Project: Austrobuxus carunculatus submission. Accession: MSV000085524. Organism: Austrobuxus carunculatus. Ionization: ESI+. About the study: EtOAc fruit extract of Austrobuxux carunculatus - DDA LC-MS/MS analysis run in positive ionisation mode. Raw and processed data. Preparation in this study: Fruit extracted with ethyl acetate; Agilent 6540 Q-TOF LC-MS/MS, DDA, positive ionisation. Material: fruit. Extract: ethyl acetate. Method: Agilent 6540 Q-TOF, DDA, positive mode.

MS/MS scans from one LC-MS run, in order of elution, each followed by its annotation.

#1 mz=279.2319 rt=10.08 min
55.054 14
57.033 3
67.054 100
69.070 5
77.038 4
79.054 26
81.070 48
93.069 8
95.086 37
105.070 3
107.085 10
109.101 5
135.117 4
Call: Composition C18H31O2+; not identified further. Class: Fatty Acyls.
Peak assignments: 55.054: C4H7+; 67.054: C5H7+; 69.070: C5H9+; 77.038: C6H5+; 79.054: C6H7+; 81.070: C6H9+; 95.086: C7H11+; 107.085: C8H11+; 109.101: C8H13+; 135.117: C10H15+

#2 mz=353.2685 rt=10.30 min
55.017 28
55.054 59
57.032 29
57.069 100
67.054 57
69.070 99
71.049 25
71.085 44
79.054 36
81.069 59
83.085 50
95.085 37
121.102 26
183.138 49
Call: Composition C21H37O4+; not identified further.
Peak assignments: 55.017: C3H3O+; 55.054: C4H7+; 57.069: C4H9+; 67.054: C5H7+; 69.070: C5H9+; 71.049: C4H7O+; 71.085: C5H11+; 79.054: C6H7+; 81.069: C6H9+; 83.085: C6H11+; 95.085: C7H11+; 121.102: C9H13+; 183.138: C11H19O2+

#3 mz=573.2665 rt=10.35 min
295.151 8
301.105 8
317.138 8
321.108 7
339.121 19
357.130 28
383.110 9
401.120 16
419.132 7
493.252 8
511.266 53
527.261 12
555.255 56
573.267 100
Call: C29H42NaO10+; most likely C29H42O10 as [M+Na]+. No structure assigned.
Peak assignments: 295.151: C14H24NaO5+; 301.105: C15H18NaO5+; 317.138: C18H21O5+; 321.108: C18H18NaO4+; 339.121: C18H20NaO5+; 357.130: C18H22NaO6+; 383.110: C19H20NaO7+; 401.120: C19H22NaO8+; 511.266: C28H40NaO7+ (CH2O3 lost); 527.261: C28H40NaO8+ (CH2O2 lost); 555.255: C29H40NaO9+ (H2O lost); 573.267: precursor

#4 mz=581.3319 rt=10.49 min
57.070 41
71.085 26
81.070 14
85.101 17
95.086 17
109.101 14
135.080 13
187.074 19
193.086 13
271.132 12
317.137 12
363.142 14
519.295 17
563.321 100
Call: C31H49O10+; most likely C31H48O10 as [M+H]+. No structure assigned.
Peak assignments: 57.070: C4H9+; 71.085: C5H11+; 81.070: C6H9+; 85.101: C6H13+; 95.086: C7H11+; 109.101: C8H13+; 135.080: C9H11O+; 187.074: C12H11O2+; 193.086: C11H13O3+; 271.132: C17H19O3+; 317.137: C18H21O5+; 363.142: C19H23O7+; 519.295: C29H43O8+ (C2H6O2 lost); 563.321: C31H47O9+ (H2O lost)

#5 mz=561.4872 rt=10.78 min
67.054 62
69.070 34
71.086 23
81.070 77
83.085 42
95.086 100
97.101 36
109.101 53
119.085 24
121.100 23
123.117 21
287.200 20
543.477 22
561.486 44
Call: Composition C36H65O4+; not identified further.
Peak assignments: 67.054: C5H7+; 69.070: C5H9+; 71.086: C5H11+; 81.070: C6H9+; 83.085: C6H11+; 95.086: C7H11+; 97.101: C7H13+; 109.101: C8H13+; 119.085: C9H11+; 121.100: C9H13+; 123.117: C9H15+; 287.200: C19H27O2+; 543.477: C36H63O3+ (H2O lost); 561.486: precursor
Candidates for C36H66O5 [M+H-H2O]+, with the chance of each: CCCCCCC(O)CC=CCCCCCCCC(=O)OC(=O)CCCCCCCC=CCC(O)CCCCCC (0.04); CCCCCC=CCC(CCCCCCCCC(=O)O)OC(CC=CCCCCC)CCCCCCCCC(=O)O (0.04); CCCCCCC(CC=CCCCCCCCC(=O)O)OC(CC=CCCCCCCCC(=O)O)CCCCCC (0.04); CCCCCCC(O)CC=CCCCCCCCC(=O)OC(CC=CCCCCCCCC(=O)O)CCCCCC (0.03); not listed (0.85)

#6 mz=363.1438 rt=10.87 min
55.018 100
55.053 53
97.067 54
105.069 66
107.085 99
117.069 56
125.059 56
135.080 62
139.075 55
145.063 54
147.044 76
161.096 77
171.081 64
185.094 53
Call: Composition C19H23O7+; not identified further.
Peak assignments: 55.018: C3H3O+; 55.053: C4H7+; 105.069: C8H9+; 107.085: C8H11+; 125.059: C7H9O2+; 135.080: C9H11O+; 139.075: C8H11O2+; 147.044: C9H7O2+; 161.096: C11H13O+; 171.081: C12H11O+

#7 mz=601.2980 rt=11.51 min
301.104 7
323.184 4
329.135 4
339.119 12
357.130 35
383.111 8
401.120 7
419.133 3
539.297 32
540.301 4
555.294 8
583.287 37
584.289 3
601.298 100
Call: C31H46NaO10+; most likely C31H46O10 as [M+Na]+. No structure assigned.
Peak assignments: 301.104: C15H18NaO5+; 329.135: C17H22NaO5+; 339.119: C18H20NaO5+; 357.130: C18H22NaO6+; 383.111: C19H20NaO7+; 401.120: C19H22NaO8+; 419.133: C21H23O9+; 539.297: C30H44NaO7+ (CH2O3 lost); 555.294: C30H44NaO8+ (CH2O2 lost); 583.287: C31H44NaO9+ (H2O lost); 601.298: precursor

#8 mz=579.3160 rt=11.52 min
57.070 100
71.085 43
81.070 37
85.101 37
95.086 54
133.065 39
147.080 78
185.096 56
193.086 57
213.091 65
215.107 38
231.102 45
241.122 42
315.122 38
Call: Composition C31H47O10+; not identified further.
Peak assignments: 57.070: C4H9+; 71.085: C5H11+; 81.070: C6H9+; 85.101: C6H13+; 95.086: C7H11+; 133.065: C9H9O+; 147.080: C10H11O+; 185.096: C13H13O+; 193.086: C11H13O3+; 213.091: C14H13O2+; 215.107: C14H15O2+; 231.102: C14H15O3+; 241.122: C16H17O2+; 315.122: C18H19O5+

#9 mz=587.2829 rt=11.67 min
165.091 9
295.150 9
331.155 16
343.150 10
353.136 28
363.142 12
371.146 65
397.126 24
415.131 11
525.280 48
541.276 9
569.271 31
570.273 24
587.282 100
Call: C30H44NaO10+; most likely C30H44O10 as [M+Na]+. No structure assigned.
Peak assignments: 165.091: C10H13O2+; 331.155: C19H23O5+; 353.136: C19H22NaO5+; 371.146: C19H24NaO6+; 397.126: C20H22NaO7+; 525.280: C29H42NaO7+ (CH2O3 lost); 541.276: C29H42NaO8+ (CH2O2 lost); 569.271: C30H42NaO9+ (H2O lost); 587.282: precursor

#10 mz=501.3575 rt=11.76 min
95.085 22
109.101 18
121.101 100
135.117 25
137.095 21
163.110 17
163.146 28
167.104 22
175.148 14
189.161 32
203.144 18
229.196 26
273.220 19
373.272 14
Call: Composition C31H49O5+; not identified further.
Peak assignments: 95.085: C7H11+; 109.101: C8H13+; 121.101: C9H13+; 135.117: C10H15+; 137.095: C9H13O+; 175.148: C13H19+; 373.272: C24H37O3+

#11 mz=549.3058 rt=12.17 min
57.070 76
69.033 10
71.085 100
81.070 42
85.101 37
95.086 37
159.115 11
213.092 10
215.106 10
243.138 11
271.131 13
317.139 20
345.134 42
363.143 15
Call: C30H45O9+; most likely C30H44O9 as [M+H]+. No structure assigned.
Peak assignments: 57.070: C4H9+; 69.033: C4H5O+; 71.085: C5H11+; 81.070: C6H9+; 85.101: C6H13+; 95.086: C7H11+; 215.106: C14H15O2+; 243.138: C16H19O2+; 345.134: C19H21O6+; 363.143: C19H23O7+

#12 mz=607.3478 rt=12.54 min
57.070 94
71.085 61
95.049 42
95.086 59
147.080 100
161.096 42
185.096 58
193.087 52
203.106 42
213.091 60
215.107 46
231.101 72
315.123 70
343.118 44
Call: C33H51O10+; most likely C33H50O10 as [M+H]+. No structure assigned.
Peak assignments: 57.070: C4H9+; 71.085: C5H11+; 95.049: C6H7O+; 95.086: C7H11+; 147.080: C10H11O+; 161.096: C11H13O+; 185.096: C13H13O+; 193.087: C11H13O3+; 203.106: C13H15O2+; 213.091: C14H13O2+; 215.107: C14H15O2+; 231.101: C14H15O3+; 315.123: C18H19O5+
